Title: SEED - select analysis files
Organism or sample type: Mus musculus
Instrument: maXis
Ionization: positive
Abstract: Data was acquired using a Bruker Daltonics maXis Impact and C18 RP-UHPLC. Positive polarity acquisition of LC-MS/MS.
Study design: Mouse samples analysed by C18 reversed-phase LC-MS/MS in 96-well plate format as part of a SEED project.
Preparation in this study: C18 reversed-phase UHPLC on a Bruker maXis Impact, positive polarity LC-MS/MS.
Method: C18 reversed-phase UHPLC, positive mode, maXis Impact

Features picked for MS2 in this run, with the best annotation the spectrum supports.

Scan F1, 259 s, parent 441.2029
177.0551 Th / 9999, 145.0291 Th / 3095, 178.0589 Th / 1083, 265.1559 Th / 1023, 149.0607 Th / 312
Neutral formula C24H28N2O6 ([M+H]+); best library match Diferuloyl putrescine, SMILES COc1cc(C=CC(=O)NCCCCNC(=O)C=Cc2ccc(O)c(OC)c2)ccc1O. Compound class: Phenols.
Assigned peaks: 265.1559: C14H21N2O3+ (*NCCCCNC(=O)C=Cc1ccc(O)c(OC)c1); 177.0551: C10H9O3+ feruloyl acylium; 149.0607: C9H9O2+ (*C=Cc1ccc(O)c(OC)c1); 145.0291: C9H5O2+

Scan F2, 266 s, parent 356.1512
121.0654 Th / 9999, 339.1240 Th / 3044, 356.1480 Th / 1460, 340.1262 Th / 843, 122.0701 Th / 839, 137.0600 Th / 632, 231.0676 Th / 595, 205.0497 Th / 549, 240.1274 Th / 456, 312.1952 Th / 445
Ion formula C20H22NO5+; adduct and structure open. Estimated probability 0.97.
Assigned peaks: 356.1480: C20H22NO5+ precursor; 339.1240: C20H19O5+; 231.0676: C13H11O4+; 205.0497: C11H9O4+; 137.0600: C8H9O2+; 121.0654: C8H9O+

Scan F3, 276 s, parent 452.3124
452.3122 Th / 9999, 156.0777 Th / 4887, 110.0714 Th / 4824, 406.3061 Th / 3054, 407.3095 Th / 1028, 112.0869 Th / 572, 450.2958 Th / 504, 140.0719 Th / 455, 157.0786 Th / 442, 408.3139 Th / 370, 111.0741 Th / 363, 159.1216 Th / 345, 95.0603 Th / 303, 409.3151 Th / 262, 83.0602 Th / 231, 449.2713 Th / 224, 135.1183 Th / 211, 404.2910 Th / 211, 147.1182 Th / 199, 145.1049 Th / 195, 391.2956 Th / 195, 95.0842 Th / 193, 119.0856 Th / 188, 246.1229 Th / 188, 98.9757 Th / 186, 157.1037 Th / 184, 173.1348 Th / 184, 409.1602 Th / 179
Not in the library, but it fragments like *NC(Cc1ncc[nH]1)C(=O)O with * = one 18:2 acyl chain offset by +34.0055 = +H2O2. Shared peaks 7, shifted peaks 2. Formula C24H41N3O5, [M+H]+. The link is tentative.
Assigned peaks: 452.3122: C24H42N3O5+ precursor; 406.3061: C23H40N3O3+; 156.0777: C6H10N3O2+; 112.0869: C5H10N3+; 110.0714: C5H8N3+; 95.0603: C5H7N2+; 83.0602: C4H7N2+

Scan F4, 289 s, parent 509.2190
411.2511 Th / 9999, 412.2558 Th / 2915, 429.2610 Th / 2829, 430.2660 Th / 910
Ion C24H38NaO8S+, likely [M+Na]+ of C24H38O8S; structure open. Likely class: Steroids and steroid derivatives. Estimated probability 0.99.
Candidates for C24H38O8S [M+Na]+, with the chance of each: CC(CCC(=O)O)C1CCC2C3C(O)CC4CC(OS(=O)(=O)O)CCC4(C)C3CC(=O)C12C (in silico), p=13%; CC(CCC(=O)O)C1CCC2C3C(OS(=O)(=O)O)CC4CC(=O)CCC4(C)C3CC(O)C12C, p=13%; CC(CCC(=O)O)C1CCC2C3C(=O)CC4CC(O)CCC4(C)C3CC(OS(=O)(=O)O)C12C (in silico), p=3%; none of these, p=71%
Assigned peaks: 429.2610: C24H38NaO5+; 411.2511: C24H36NaO4+

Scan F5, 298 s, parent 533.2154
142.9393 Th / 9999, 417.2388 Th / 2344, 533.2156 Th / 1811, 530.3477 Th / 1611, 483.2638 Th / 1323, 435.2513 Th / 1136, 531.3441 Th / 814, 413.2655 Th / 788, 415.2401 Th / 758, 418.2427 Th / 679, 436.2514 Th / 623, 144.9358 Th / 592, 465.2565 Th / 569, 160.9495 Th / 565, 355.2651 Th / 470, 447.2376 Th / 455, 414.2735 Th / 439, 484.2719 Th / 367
Not annotated.

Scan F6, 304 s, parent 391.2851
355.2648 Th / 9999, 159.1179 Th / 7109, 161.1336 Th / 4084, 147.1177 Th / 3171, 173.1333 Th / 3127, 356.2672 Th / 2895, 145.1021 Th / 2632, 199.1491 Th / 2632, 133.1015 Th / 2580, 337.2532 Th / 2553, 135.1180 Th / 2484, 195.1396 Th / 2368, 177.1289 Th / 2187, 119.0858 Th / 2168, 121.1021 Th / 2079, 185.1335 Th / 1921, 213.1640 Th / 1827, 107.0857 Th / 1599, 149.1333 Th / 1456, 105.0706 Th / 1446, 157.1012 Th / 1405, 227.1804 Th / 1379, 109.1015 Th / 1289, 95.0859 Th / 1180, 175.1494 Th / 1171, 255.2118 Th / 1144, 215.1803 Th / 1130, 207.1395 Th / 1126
Ion C24H39O4+, likely [M+H]+ of C24H38O4; structure open. Likely class: Steroids and steroid derivatives. Estimated probability 0.81.
Candidates, with the chance of each: CC(CCC(=O)O)C1CCC2C3CC(=O)C4CC(O)CCC4(C)C3CCC12C as [M+H]+, p=16%; 3beta,7beta-Dihydroxychol-5-en-24-oic Acid, CC(CCC(=O)O)C1CCC2C3C(O)C=C4CC(O)CCC4(C)C3CCC12C as [M+H]+, p=6%; Muricholic acid, CC(CCC(=O)O)C1CCC2C3C(O)C(O)C4CC(O)CCC4(C)C3CCC12C as [M+H-H2O]+, p=4%; 12alpha-hydroxy-3-oxo-5beta-cholan-24-oate, CC(CCC(=O)O)C1CCC2C3CCC4CC(=O)CCC4(C)C3CC(O)C12C as [M+H]+, p=4%; none of these, p=70%
Assigned peaks: 355.2648: C24H35O2+; 337.2532: C24H33O+; 255.2118: C19H27+; 227.1804: C17H23+; 215.1803: C16H23+; 213.1640: C16H21+; 207.1395: C13H19O2+; 199.1491: C15H19+; 195.1396: C12H19O2+; 185.1335: C14H17+; 177.1289: C12H17O+; 175.1494: C13H19+; 173.1333: C13H17+; 161.1336: C12H17+; 159.1179: C12H15+; 157.1012: C12H13+; 149.1333: C11H17+; 147.1177: C11H15+; 145.1021: C11H13+; 135.1180: C10H15+; 133.1015: C10H13+; 121.1021: C9H13+; 119.0858: C9H11+; 109.1015: C8H13+; 107.0857: C8H11+; 105.0706: C8H9+; 95.0859: C7H11+

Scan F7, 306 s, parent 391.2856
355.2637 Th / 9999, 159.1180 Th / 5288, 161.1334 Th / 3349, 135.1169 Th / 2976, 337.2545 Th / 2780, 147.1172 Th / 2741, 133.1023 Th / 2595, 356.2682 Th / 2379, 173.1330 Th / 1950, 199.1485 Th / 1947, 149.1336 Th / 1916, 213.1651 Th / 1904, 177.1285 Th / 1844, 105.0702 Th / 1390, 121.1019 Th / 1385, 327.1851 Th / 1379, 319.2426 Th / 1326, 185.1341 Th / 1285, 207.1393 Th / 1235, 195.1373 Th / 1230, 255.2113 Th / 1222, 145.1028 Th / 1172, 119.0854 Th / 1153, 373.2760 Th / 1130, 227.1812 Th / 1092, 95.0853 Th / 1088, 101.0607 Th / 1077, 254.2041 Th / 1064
Ion C24H39O4+, likely [M+H]+ of C24H38O4; structure open. Likely class: Steroids and steroid derivatives. Estimated probability 0.81.
Candidates, with the chance of each: CC(CCC(=O)O)C1CCC2C3CC(=O)C4CC(O)CCC4(C)C3CCC12C as [M+H]+, p=16%; 3beta,7beta-Dihydroxychol-5-en-24-oic Acid, CC(CCC(=O)O)C1CCC2C3C(O)C=C4CC(O)CCC4(C)C3CCC12C as [M+H]+, p=6%; Muricholic acid, CC(CCC(=O)O)C1CCC2C3C(O)C(O)C4CC(O)CCC4(C)C3CCC12C as [M+H-H2O]+, p=4%; 12alpha-hydroxy-3-oxo-5beta-cholan-24-oate, CC(CCC(=O)O)C1CCC2C3CCC4CC(=O)CCC4(C)C3CC(O)C12C as [M+H]+, p=4%; none of these, p=70%
Assigned peaks: 373.2760: C24H37O3+; 355.2637: C24H35O2+; 337.2545: C24H33O+; 319.2426: C24H31+; 255.2113: C19H27+; 227.1812: C17H23+; 213.1651: C16H21+; 207.1393: C13H19O2+; 199.1485: C15H19+; 195.1373: C12H19O2+; 185.1341: C14H17+; 177.1285: C12H17O+; 173.1330: C13H17+; 161.1334: C12H17+; 159.1180: C12H15+; 149.1336: C11H17+; 147.1172: C11H15+; 145.1028: C11H13+; 135.1169: C10H15+; 133.1023: C10H13+; 121.1019: C9H13+; 119.0854: C9H11+; 105.0702: C8H9+; 101.0607: C5H9O2+; 95.0853: C7H11+

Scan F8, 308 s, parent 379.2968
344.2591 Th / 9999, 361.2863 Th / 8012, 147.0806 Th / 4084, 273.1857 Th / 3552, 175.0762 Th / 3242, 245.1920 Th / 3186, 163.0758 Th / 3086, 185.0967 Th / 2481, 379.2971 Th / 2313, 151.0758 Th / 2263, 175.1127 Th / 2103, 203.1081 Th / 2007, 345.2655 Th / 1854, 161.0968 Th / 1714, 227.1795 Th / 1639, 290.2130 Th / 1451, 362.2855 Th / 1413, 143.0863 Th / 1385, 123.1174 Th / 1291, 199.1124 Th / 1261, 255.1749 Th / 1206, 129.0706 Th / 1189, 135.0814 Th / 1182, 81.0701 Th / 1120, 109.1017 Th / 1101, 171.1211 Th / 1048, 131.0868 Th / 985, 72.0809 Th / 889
Best ion formula, uncertain: C22H39N2O3+. Estimated probability 0.54.
Assigned peaks: 379.2971: C22H39N2O3+ precursor; 361.2863: C22H37N2O2+; 344.2591: C22H34NO2+; 290.2130: C18H28NO2+; 245.1920: C17H25O+; 203.1081: C13H15O2+; 199.1124: C14H15O+; 185.0967: C13H13O+; 175.1127: C12H15O+; 175.0762: C11H11O2+; 163.0758: C10H11O2+; 161.0968: C11H13O+; 151.0758: C9H11O2+; 147.0806: C10H11O+; 143.0863: C11H11+; 135.0814: C9H11O+; 131.0868: C10H11+; 129.0706: C10H9+; 123.1174: C9H15+; 109.1017: C8H13+; 81.0701: C6H9+; 72.0809: C4H10N+

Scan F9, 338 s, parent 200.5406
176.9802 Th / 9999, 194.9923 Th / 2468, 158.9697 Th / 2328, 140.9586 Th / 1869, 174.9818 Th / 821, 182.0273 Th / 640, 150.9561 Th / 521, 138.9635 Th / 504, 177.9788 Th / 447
No confident match or formula.

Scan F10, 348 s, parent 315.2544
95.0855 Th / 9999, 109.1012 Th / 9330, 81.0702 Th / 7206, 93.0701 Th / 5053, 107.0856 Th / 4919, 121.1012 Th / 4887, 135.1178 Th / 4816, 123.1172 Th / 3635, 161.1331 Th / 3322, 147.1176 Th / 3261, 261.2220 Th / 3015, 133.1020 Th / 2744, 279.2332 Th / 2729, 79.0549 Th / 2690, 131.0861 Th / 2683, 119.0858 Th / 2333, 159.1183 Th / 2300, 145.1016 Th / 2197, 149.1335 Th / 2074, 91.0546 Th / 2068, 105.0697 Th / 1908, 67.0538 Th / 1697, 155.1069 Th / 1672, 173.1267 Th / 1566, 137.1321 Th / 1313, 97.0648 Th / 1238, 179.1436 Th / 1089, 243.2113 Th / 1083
Ion C18H35O4+, likely [M+H]+ of C18H34O4; structure open. Estimated probability 0.82.
Candidates for C18H34O4 [M+H]+, with the chance of each: 18-hydroxy-(9,10)-epoxy-octadecanoate, O=C(O)CCCCCCCC1OC1CCCCCCCCO, p=11%; none of these, p=89%
Assigned peaks: 279.2332: C18H31O2+; 261.2220: C18H29O+; 243.2113: C18H27+; 161.1331: C12H17+; 159.1183: C12H15+; 155.1069: C9H15O2+; 149.1335: C11H17+; 147.1176: C11H15+; 145.1016: C11H13+; 137.1321: C10H17+; 135.1178: C10H15+; 133.1020: C10H13+; 131.0861: C10H11+; 123.1172: C9H15+; 121.1012: C9H13+; 119.0858: C9H11+; 109.1012: C8H13+; 107.0856: C8H11+; 105.0697: C8H9+; 97.0648: C6H9O+; 95.0855: C7H11+; 93.0701: C7H9+; 91.0546: C7H7+; 81.0702: C6H9+; 79.0549: C6H7+; 67.0538: C5H7+

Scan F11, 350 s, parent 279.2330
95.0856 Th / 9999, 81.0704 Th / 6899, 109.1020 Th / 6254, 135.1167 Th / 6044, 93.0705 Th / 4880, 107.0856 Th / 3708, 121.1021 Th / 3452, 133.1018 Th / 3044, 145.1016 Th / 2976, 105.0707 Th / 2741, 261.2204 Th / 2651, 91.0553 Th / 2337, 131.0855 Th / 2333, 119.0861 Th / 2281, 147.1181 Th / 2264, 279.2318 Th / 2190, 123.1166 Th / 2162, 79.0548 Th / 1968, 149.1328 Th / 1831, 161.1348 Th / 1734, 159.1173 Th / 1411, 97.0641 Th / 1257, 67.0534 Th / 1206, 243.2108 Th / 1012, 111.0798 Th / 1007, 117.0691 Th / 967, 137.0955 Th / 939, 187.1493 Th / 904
Ion formula C18H31O2+; adduct and structure open. Likely class: Fatty Acyls. Estimated probability 1.00.
Assigned peaks: 279.2318: C18H31O2+ precursor; 261.2204: C18H29O+; 243.2108: C18H27+; 149.1328: C11H17+; 147.1181: C11H15+; 145.1016: C11H13+; 137.0955: C9H13O+; 135.1167: C10H15+; 133.1018: C10H13+; 131.0855: C10H11+; 123.1166: C9H15+; 121.1021: C9H13+; 119.0861: C9H11+; 117.0691: C9H9+; 111.0798: C7H11O+; 109.1020: C8H13+; 107.0856: C8H11+; 105.0707: C8H9+; 97.0641: C6H9O+; 95.0856: C7H11+; 93.0705: C7H9+; 91.0553: C7H7+; 81.0704: C6H9+; 79.0548: C6H7+; 67.0534: C5H7+

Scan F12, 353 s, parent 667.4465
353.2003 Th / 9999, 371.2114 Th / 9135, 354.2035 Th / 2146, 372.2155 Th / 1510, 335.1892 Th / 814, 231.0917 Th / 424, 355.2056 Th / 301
Not annotated.

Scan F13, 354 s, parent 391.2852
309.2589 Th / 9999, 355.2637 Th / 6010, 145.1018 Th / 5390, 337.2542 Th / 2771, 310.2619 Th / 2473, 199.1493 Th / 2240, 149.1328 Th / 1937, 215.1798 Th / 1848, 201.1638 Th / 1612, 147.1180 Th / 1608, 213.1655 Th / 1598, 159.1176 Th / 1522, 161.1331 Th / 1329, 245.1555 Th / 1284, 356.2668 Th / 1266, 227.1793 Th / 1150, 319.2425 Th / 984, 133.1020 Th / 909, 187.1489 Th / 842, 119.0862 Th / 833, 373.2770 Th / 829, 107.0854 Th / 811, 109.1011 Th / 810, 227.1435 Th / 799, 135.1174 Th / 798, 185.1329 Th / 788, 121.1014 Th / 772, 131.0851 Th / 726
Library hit: 12-Ketolithocholic acid; C24H38O4; [M+H]+; CC(CCC(=O)O)C1CCC2C3CCC4CC(O)CCC4(C)C3CC(=O)C12C. (Lipids and lipid-like molecules > Steroids and steroid derivatives).
Assigned peaks: 373.2770: C24H37O3+; 355.2637: C24H35O2+; 337.2542: C24H33O+; 319.2425: C24H31+; 309.2589: C23H33+; 245.1555: C16H21O2+; 227.1793: C17H23+; 215.1798: C16H23+; 213.1655: C16H21+; 201.1638: C15H21+; 199.1493: C15H19+; 187.1489: C14H19+; 185.1329: C14H17+; 161.1331: C12H17+; 159.1176: C12H15+; 149.1328: C11H17+; 147.1180: C11H15+; 145.1018: C11H13+; 135.1174: C10H15+; 133.1020: C10H13+; 131.0851: C10H11+; 121.1014: C9H13+; 119.0862: C9H11+; 109.1011: C8H13+; 107.0854: C8H11+

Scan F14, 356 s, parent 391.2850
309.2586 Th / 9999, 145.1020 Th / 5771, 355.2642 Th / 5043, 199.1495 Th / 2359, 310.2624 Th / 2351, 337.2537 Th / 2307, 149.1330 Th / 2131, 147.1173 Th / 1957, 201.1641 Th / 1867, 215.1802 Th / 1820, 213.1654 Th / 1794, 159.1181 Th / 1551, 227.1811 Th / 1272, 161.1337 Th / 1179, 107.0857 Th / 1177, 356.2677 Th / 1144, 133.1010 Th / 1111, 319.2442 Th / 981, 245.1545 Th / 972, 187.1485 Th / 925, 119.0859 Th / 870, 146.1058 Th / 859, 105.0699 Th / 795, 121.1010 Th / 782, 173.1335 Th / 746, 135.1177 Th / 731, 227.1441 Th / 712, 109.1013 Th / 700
Putatively 12-Ketolithocholic acid (C24H38O4, [M+H]+): CC(CCC(=O)O)C1CCC2C3CCC4CC(O)CCC4(C)C3CC(=O)C12C. Belongs to Lipids and lipid-like molecules / Steroids and steroid derivatives.
Assigned peaks: 355.2642: C24H35O2+; 337.2537: C24H33O+; 319.2442: C24H31+; 309.2586: C23H33+; 245.1545: C16H21O2+; 227.1811: C17H23+; 215.1802: C16H23+; 213.1654: C16H21+; 201.1641: C15H21+; 199.1495: C15H19+; 187.1485: C14H19+; 173.1335: C13H17+; 161.1337: C12H17+; 159.1181: C12H15+; 149.1330: C11H17+; 147.1173: C11H15+; 145.1020: C11H13+; 135.1177: C10H15+; 133.1010: C10H13+; 121.1010: C9H13+; 119.0859: C9H11+; 109.1013: C8H13+; 107.0857: C8H11+; 105.0699: C8H9+

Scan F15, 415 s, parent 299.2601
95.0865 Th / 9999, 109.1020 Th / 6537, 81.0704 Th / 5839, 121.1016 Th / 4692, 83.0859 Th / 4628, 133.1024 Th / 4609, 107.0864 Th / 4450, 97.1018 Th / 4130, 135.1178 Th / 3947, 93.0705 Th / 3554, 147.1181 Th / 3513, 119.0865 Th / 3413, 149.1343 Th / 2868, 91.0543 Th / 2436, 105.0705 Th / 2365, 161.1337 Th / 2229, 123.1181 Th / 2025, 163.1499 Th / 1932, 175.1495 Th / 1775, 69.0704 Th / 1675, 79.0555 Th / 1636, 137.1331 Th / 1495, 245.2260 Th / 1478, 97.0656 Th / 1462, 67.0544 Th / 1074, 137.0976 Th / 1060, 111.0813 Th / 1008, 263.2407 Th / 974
Ion formula C18H35O3+; adduct and structure open. Estimated probability 1.00.
Assigned peaks: 245.2260: C18H29+; 163.1499: C12H19+; 161.1337: C12H17+; 149.1343: C11H17+; 147.1181: C11H15+; 137.1331: C10H17+; 137.0976: C9H13O+; 135.1178: C10H15+; 133.1024: C10H13+; 123.1181: C9H15+; 121.1016: C9H13+; 119.0865: C9H11+; 111.0813: C7H11O+; 109.1020: C8H13+; 107.0864: C8H11+; 105.0705: C8H9+; 97.1018: C7H13+; 97.0656: C6H9O+; 95.0865: C7H11+; 93.0705: C7H9+; 91.0543: C7H7+; 83.0859: C6H11+; 81.0704: C6H9+; 79.0555: C6H7+; 69.0704: C5H9+; 67.0544: C5H7+
